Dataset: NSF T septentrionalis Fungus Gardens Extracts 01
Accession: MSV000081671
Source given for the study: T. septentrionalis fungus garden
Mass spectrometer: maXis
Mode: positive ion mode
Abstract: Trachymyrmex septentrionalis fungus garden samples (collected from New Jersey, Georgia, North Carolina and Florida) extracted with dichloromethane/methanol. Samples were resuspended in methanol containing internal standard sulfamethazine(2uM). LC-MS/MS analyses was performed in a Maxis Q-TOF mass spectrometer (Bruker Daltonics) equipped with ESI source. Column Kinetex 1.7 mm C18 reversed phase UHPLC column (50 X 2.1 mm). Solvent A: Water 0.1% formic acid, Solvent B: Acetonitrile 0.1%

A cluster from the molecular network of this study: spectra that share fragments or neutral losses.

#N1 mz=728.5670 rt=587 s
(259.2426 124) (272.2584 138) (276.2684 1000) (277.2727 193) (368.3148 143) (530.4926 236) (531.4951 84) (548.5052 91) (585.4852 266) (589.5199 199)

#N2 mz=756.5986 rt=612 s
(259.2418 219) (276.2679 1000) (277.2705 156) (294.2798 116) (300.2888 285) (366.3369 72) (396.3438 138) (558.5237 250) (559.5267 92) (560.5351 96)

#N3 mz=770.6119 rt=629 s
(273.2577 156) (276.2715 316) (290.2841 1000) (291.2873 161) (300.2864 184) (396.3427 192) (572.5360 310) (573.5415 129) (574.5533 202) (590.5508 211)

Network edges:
N3 = N2 +CH2 (14.0133)
N2 = N1 +C2H4 (28.0316)

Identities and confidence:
N3: C44H84NO9+; most likely C44H83NO9 as [M+H]+. No structure assigned.
N2: Fragments: 300.2888 C18H38NO2+, 276.2679 C19H34N+. C43H82NO9+; most likely C43H81NO9 as [M+H]+. No structure assigned. Likely class: Sphingolipids. (p = 0.98)
N1: Assigned ions: 585.4852 C38H65O4+, 530.4926 C35H64NO2+, 276.2684 C19H34N+. [M+H]+ of HexCer 35:2;O3, C41H77NO9. (p = 0.92)
